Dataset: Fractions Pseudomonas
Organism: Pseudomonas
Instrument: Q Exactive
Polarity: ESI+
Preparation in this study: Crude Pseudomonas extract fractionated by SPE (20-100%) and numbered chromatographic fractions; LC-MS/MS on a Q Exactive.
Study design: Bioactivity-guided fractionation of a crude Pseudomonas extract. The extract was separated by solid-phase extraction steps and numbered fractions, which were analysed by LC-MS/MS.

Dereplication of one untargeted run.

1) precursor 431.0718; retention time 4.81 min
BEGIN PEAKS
208.042  100.00 C10H10NO2S+
206.027  37.23 C10H8NO2S+
137.005  35.86 C7H5OS+
413.062  13.82 C20H17N2O4S2+ loss of H2O
395.047  10.99
367.056  9.59 C19H15N2O2S2+ loss of CH2O2 + H2O
END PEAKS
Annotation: C20H19N2O5S2+; most likely C20H18N2O5S2 as [M+H]+. No structure assigned. (p = 0.91)

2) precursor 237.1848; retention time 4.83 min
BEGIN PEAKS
237.185  100.00 C15H25O2+ precursor
153.091  30.47 C9H13O2+ loss of C6H12
219.174  16.76 C15H23O+ loss of H2O
113.096  14.97 C7H13O+
85.101  14.82 C6H13+
93.070  14.47 C7H9+
121.101  12.85 C9H13+
95.085  11.36 C7H11+
107.085  10.87 C8H11+
163.112  10.08 C11H15O+ loss of C4H10O
END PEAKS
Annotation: The ion is C15H25O2+. (p = 1.00)

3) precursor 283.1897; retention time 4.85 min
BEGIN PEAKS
265.179  100.00 C16H25O3+ loss of H2O
237.184  57.37 C15H25O2+ loss of CH2O2
153.091  21.77 C9H13O2+
97.065  7.20 C6H9O+
209.190  6.49 C14H25O+ loss of C2H2O3
283.190  5.10 C16H27O4+ precursor
END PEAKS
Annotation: C16H27O4+; most likely C16H26O4 as [M+H]+. No structure assigned. (p = 1.00)

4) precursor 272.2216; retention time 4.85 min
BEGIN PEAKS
237.185  100.00 C15H25O2+ loss of H2O + NH3
113.096  21.63 C7H13O+
85.101  18.51 C6H13+
153.091  8.53
219.174  5.05 C15H23O+ loss of 2 H2O + NH3
END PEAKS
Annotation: C15H30NO3+; most likely C15H26O3 as [M+NH4]+. No structure assigned. (p = 0.98)

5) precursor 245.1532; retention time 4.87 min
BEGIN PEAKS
143.085  100.00 C11H11+
209.132  18.52 C16H17+ loss of 2 H2O
245.153  17.38 C16H21O2+ precursor
227.143  15.87 C16H19O+ loss of H2O
145.101  10.44 C11H13+
131.085  8.37 C10H11+
END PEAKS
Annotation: The ion is C16H21O2+. (p = 1.00)

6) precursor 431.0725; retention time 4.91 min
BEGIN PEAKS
208.042  100.00 C10H10NO2S+
206.027  38.33 C10H8NO2S+
137.005  35.84 C7H5OS+
413.062  14.87 C20H17N2O4S2+ loss of H2O
190.032  12.04 C10H8NOS+
367.056  6.92 C19H15N2O2S2+ loss of CH2O2 + H2O
395.052  4.93 C20H15N2O3S2+ loss of 2 H2O
END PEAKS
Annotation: C20H19N2O5S2+; most likely C20H18N2O5S2 as [M+H]+. No structure assigned. (p = 0.91)

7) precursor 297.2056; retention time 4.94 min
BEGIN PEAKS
279.195  100.00 C17H27O3+ loss of H2O
251.200  52.25 C16H27O2+ loss of CH2O2
167.106  10.42 C10H15O2+
153.091  9.56 C9H13O2+
297.206  7.31 C17H29O4+ precursor
223.206  6.15 C15H27O+ loss of C2H2O3
97.065  5.76 C6H9O+
111.080  4.09 C7H11O+
END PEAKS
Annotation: C17H29O4+; most likely C17H28O4 as [M+H]+. No structure assigned. (p = 0.98)

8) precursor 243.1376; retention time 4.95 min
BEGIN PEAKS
225.127  100.00 C16H17O+ loss of H2O
183.117  99.80 C14H15+ loss of C2H4O2
207.117  63.48 C16H15+ loss of 2 H2O
141.070  62.94 C11H9+
155.085  56.59 C12H11+ loss of C4H8O2
143.085  48.97 C11H11+
243.138  47.17 C16H19O2+ precursor
169.101  45.46 C13H13+ loss of C3H6O2
197.132  30.44 C15H17+ loss of CH2O2
129.070  29.79 C10H9+
END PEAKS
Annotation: The ion is C16H19O2+. (p = 1.00)

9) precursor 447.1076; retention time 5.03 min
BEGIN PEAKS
208.042  100.00 C10H10NO2S+
224.037  25.90 C10H10NO3S+
415.077  25.42 C20H19N2O4S2+ loss of CH4O
178.032  24.89 C9H8NOS+
137.005  23.49 C7H5OS+
120.044  9.92 C7H6NO+
222.058  8.81 C11H12NO2S+
206.027  4.95 C10H8NO2S+
429.093  4.81 C21H21N2O4S2+ loss of H2O
END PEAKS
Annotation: C21H23N2O5S2+; most likely C21H22N2O5S2 as [M+H]+. No structure assigned. (p = 0.98)

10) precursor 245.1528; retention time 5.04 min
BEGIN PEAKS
143.085  100.00 C11H11+
209.132  17.71 C16H17+ loss of 2 H2O
245.153  15.73 C16H21O2+ precursor
227.143  13.38 C16H19O+ loss of H2O
145.101  10.47 C11H13+
131.085  8.84 C10H11+
END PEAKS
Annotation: The ion is C16H21O2+. (p = 1.00)

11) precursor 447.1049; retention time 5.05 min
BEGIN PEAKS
208.042  100.00 C10H10NO2S+
415.077  26.76 C20H19N2O4S2+ loss of CH4O
137.005  19.67 C7H5OS+
178.032  12.49 C9H8NOS+
120.044  6.61 C7H6NO+
END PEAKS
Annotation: C21H23N2O5S2+; most likely C21H22N2O5S2 as [M+H]+. No structure assigned. (p = 0.99)

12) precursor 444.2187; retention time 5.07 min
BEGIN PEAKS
190.032  100.00 C10H8NOS+
426.209  46.00 C25H32NO3S+ loss of H2O
208.042  43.63 C10H10NO2S+
120.044  12.51 C7H6NO+
178.032  9.99 C9H8NOS+
444.219  8.53 C25H34NO4S+ precursor
273.184  5.61 C18H25O2+
END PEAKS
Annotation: C25H34NO4S+; most likely C25H33NO4S as [M+H]+. No structure assigned. (p = 0.97)

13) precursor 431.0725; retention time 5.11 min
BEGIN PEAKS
208.042  100.00 C10H10NO2S+
206.027  46.17 C10H8NO2S+
137.005  30.00 C7H5OS+
413.061  15.61 C20H17N2O4S2+ loss of H2O
289.179  9.16
367.056  6.82 C19H15N2O2S2+ loss of CH2O2 + H2O
395.051  4.21 C20H15N2O3S2+ loss of 2 H2O
END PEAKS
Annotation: C20H19N2O5S2+; most likely C20H18N2O5S2 as [M+H]+. No structure assigned. (p = 0.90)

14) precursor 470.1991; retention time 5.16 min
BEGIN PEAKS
143.085  100.00 C11H11+
245.153  31.37 C16H21O2+
227.143  29.13 C16H19O+
209.132  26.07 C16H17+
208.042  10.99 C10H10NO2S+
145.101  8.65 C11H13+
131.085  6.41 C10H11+
END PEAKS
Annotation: The ion is C26H32NO5S+. This ion alone may not settle the call. (p = 0.93)

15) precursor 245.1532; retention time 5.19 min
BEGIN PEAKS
143.085  100.00 C11H11+
245.153  19.10 C16H21O2+ precursor
209.132  18.66 C16H17+ loss of 2 H2O
227.143  14.95 C16H19O+ loss of H2O
145.101  10.89 C11H13+
161.060  10.37 C10H9O2+ loss of C6H12
131.085  8.41 C10H11+
END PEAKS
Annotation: The ion is C16H21O2+. (p = 1.00)

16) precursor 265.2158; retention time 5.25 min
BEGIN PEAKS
265.216  100.00 C17H29O2+ precursor
181.122  72.75 C11H17O2+ loss of C6H12
111.044  30.10 C6H7O2+
195.138  23.72 C12H19O2+ loss of C5H10
85.101  11.81 C6H13+
123.044  4.88 C7H7O2+
107.049  3.02 C7H7O+
END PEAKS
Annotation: The ion is C17H29O2+. Class: Phenols. (p = 1.00)

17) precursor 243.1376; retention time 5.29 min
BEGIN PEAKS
225.127  100.00 C16H17O+ loss of H2O
183.117  92.19 C14H15+ loss of C2H4O2
207.117  63.82 C16H15+ loss of 2 H2O
141.070  49.95 C11H9+
143.085  47.00 C11H11+
155.085  43.70 C12H11+ loss of C4H8O2
169.101  39.18 C13H13+ loss of C3H6O2
243.138  29.27 C16H19O2+ precursor
181.101  26.83 C14H13+ loss of C2H6O2
197.132  22.64 C15H17+ loss of CH2O2
END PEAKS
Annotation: The ion is C16H19O2+. (p = 1.00)

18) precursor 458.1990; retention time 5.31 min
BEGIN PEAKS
440.187  100.00 C25H30NO4S+ loss of H2O
190.032  47.09 C10H8NOS+
440.019  40.21
206.027  36.11 C10H8NO2S+
154.032  26.27 C7H8NOS+
426.037  22.49
120.044  16.44 C7H6NO+
137.005  16.19 C7H5OS+
178.032  12.81 C9H8NOS+
412.193  11.53 C24H30NO3S+ loss of CH2O2
END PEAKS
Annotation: C25H32NO5S+; most likely C25H31NO5S as [M+H]+. No structure assigned. (p = 0.90)

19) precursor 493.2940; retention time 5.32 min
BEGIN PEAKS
261.185  100.00 C17H25O2+
179.085  42.43 C14H11+
177.091  36.74 C11H13O2+
218.042  36.55
197.096  35.35 C14H13O+
155.085  34.03 C12H11+
249.185  30.25 C16H25O2+
181.101  26.59 C14H13+
273.184  25.90 C18H25O2+
141.070  24.80 C11H9+
END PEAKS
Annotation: Best ion formula, uncertain: C31H41O5+. (p = 0.52)

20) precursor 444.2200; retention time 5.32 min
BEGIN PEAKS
190.032  100.00 C10H8NOS+
426.209  59.81 C25H32NO3S+ loss of H2O
208.042  48.63 C10H10NO2S+
120.044  12.68 C7H6NO+
178.032  9.28 C9H8NOS+
444.219  7.42 C25H34NO4S+ precursor
273.184  6.12 C18H25O2+
END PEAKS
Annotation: C25H34NO4S+; most likely C25H33NO4S as [M+H]+. No structure assigned. (p = 0.97)

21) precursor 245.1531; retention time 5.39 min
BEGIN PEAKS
143.085  100.00 C11H11+
245.153  18.99 C16H21O2+ precursor
209.132  17.94 C16H17+ loss of 2 H2O
227.143  15.49 C16H19O+ loss of H2O
145.101  10.31 C11H13+
131.085  8.61 C10H11+
END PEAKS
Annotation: The ion is C16H21O2+. (p = 1.00)

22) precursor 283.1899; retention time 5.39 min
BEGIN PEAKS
265.179  100.00 C16H25O3+ loss of H2O
237.185  57.23 C15H25O2+ loss of CH2O2
153.091  23.08 C9H13O2+
97.065  7.67 C6H9O+
209.190  7.03 C14H25O+ loss of C2H2O3
85.101  4.53 C6H13+
283.192  4.36 C16H27O4+ precursor
END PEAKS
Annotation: C16H27O4+; most likely C16H26O4 as [M+H]+. No structure assigned. (p = 1.00)

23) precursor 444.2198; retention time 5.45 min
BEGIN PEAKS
190.032  100.00 C10H8NOS+
426.209  63.96 C25H32NO3S+ loss of H2O
208.042  52.49 C10H10NO2S+
120.044  12.87 C7H6NO+
178.032  9.17 C9H8NOS+
444.220  7.59 C25H34NO4S+ precursor
273.184  5.97 C18H25O2+
END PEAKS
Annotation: C25H34NO4S+; most likely C25H33NO4S as [M+H]+. No structure assigned. (p = 0.97)

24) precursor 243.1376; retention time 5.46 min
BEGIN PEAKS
225.127  100.00 C16H17O+ loss of H2O
183.117  91.75 C14H15+ loss of C2H4O2
207.117  63.62 C16H15+ loss of 2 H2O
141.070  47.31 C11H9+
143.085  43.51 C11H11+
155.085  40.82 C12H11+ loss of C4H8O2
169.101  37.30 C13H13+ loss of C3H6O2
243.138  31.57 C16H19O2+ precursor
181.101  26.64 C14H13+ loss of C2H6O2
129.070  21.66 C10H9+
END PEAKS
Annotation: The ion is C16H19O2+. (p = 1.00)

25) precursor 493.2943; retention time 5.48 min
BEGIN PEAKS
155.085  100.00 C12H11+
181.101  94.34 C14H13+
275.200  92.58 C18H27O2+
183.081  84.33 C13H11O+
197.096  73.10 C14H13O+
179.085  72.46 C14H11+
273.184  68.36 C18H25O2+
221.096  62.26 C16H13O+
223.112  61.67 C16H15O+
141.070  61.08 C11H9+
END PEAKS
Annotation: Best ion formula, uncertain: C31H41O5+. (p = 0.72)

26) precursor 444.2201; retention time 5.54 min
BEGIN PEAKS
190.032  100.00 C10H8NOS+
426.209  53.52 C25H32NO3S+ loss of H2O
208.042  38.40 C10H10NO2S+
120.044  10.68 C7H6NO+
178.032  8.10 C9H8NOS+
444.220  6.29 C25H34NO4S+ precursor
273.184  5.93 C18H25O2+
END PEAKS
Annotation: The ion is C25H34NO4S+. (p = 0.98)

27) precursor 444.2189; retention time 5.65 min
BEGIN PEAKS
190.032  100.00 C10H8NOS+
426.209  49.00 C25H32NO3S+ loss of H2O
208.042  36.69 C10H10NO2S+
324.996  15.72
120.044  12.24 C7H6NO+
309.972  10.07
178.032  8.22 C9H8NOS+
273.183  6.44 C18H25O2+
444.220  4.55 C25H34NO4S+ precursor
END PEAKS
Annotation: C25H34NO4S+; most likely C25H33NO4S as [M+H]+. No structure assigned. (p = 0.97)

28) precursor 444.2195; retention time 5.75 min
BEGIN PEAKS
190.032  100.00 C10H8NOS+
426.209  52.49 C25H32NO3S+ loss of H2O
208.042  38.62 C10H10NO2S+
120.044  11.85 C7H6NO+
178.032  8.68 C9H8NOS+
273.184  5.79 C18H25O2+
444.219  5.62 C25H34NO4S+ precursor
END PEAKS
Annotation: C25H34NO4S+; most likely C25H33NO4S as [M+H]+. No structure assigned. (p = 0.97)

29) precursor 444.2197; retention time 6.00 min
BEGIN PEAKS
190.032  100.00 C10H8NOS+
426.209  59.18 C25H32NO3S+ loss of H2O
208.042  47.68 C10H10NO2S+
428.991  18.35
120.044  11.91 C7H6NO+
178.032  8.28 C9H8NOS+
444.220  6.67 C25H34NO4S+ precursor
273.184  5.05 C18H25O2+
END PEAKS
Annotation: C25H34NO4S+; most likely C25H33NO4S as [M+H]+. No structure assigned. (p = 0.97)

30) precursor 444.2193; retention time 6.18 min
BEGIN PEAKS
190.032  100.00 C10H8NOS+
426.209  44.31 C25H32NO3S+ loss of H2O
208.042  38.50 C10H10NO2S+
120.044  11.57 C7H6NO+
178.032  7.68 C9H8NOS+
273.185  7.46 C18H25O2+
428.992  6.13
END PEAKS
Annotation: C25H34NO4S+; most likely C25H33NO4S as [M+H]+. No structure assigned. (p = 0.97)

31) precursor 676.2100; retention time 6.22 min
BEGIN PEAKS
676.211  100.00 C31H38ClF3NO10+ precursor
412.006  17.64 C16H11ClNO10+
640.236  13.26 C31H37F3NO10+ loss of HCl
438.021  5.95
522.113  4.95
622.227  3.37 C31H35F3NO9+ loss of H3ClO
542.125  2.76 C24H23F3NO10+
658.200  2.61 C31H36ClF3NO9+ loss of H2O
425.015  2.50 C17H12ClNO10+•
167.107  2.34 C10H15O2+
END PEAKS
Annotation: Formula only (level 4): C31H37ClF3NO10, [M+H]+.

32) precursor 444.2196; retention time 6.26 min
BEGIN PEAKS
190.032  100.00 C10H8NOS+
426.209  51.90 C25H32NO3S+ loss of H2O
208.043  40.36 C10H10NO2S+
120.044  10.75 C7H6NO+
178.032  8.94 C9H8NOS+
273.185  5.27 C18H25O2+
428.990  5.23
444.220  5.14 C25H34NO4S+ precursor
END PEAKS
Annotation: C25H34NO4S+; most likely C25H33NO4S as [M+H]+. No structure assigned. (p = 0.97)

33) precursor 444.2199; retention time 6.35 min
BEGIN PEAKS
190.032  100.00 C10H8NOS+
426.209  52.93 C25H32NO3S+ loss of H2O
208.042  45.34 C10H10NO2S+
120.044  12.19 C7H6NO+
178.032  9.15 C9H8NOS+
444.219  7.18 C25H34NO4S+ precursor
273.184  6.13 C18H25O2+
428.990  5.04
END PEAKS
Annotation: C25H34NO4S+; most likely C25H33NO4S as [M+H]+. No structure assigned. (p = 0.97)

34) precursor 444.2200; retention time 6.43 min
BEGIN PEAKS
190.032  100.00 C10H8NOS+
426.209  66.06 C25H32NO3S+ loss of H2O
208.042  45.70 C10H10NO2S+
120.044  15.54 C7H6NO+
444.220  7.92 C25H34NO4S+ precursor
178.032  7.66 C9H8NOS+
273.184  6.47 C18H25O2+
END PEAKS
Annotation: C25H34NO4S+; most likely C25H33NO4S as [M+H]+. No structure assigned. (p = 0.97)

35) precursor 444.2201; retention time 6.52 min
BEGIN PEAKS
190.032  100.00 C10H8NOS+
426.209  49.98 C25H32NO3S+ loss of H2O
208.042  44.07 C10H10NO2S+
120.044  11.95 C7H6NO+
178.032  9.74 C9H8NOS+
444.219  6.34 C25H34NO4S+ precursor
273.185  6.01 C18H25O2+
END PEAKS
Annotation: C25H34NO4S+; most likely C25H33NO4S as [M+H]+. No structure assigned. (p = 0.97)

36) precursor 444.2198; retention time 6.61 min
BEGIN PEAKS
190.032  100.00 C10H8NOS+
426.209  53.91 C25H32NO3S+ loss of H2O
208.042  44.04 C10H10NO2S+
120.044  14.55 C7H6NO+
178.032  7.34 C9H8NOS+
444.218  5.38 C25H34NO4S+ precursor
273.185  5.18 C18H25O2+
END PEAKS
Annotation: C25H34NO4S+; most likely C25H33NO4S as [M+H]+. No structure assigned. (p = 0.97)

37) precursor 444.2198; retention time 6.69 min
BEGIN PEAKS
190.032  100.00 C10H8NOS+
426.209  50.54 C25H32NO3S+ loss of H2O
208.042  40.01 C10H10NO2S+
120.044  13.24 C7H6NO+
178.032  8.09 C9H8NOS+
444.219  7.01 C25H34NO4S+ precursor
273.184  5.17 C18H25O2+
END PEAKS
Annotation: C25H34NO4S+; most likely C25H33NO4S as [M+H]+. No structure assigned. (p = 0.97)

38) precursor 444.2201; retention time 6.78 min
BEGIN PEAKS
190.032  100.00 C10H8NOS+
426.209  50.73 C25H32NO3S+ loss of H2O
208.043  45.83 C10H10NO2S+
120.044  12.37 C7H6NO+
178.032  9.48 C9H8NOS+
273.185  6.65 C18H25O2+
444.220  5.27 C25H34NO4S+ precursor
END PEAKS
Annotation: C25H34NO4S+; most likely C25H33NO4S as [M+H]+. No structure assigned. (p = 0.97)
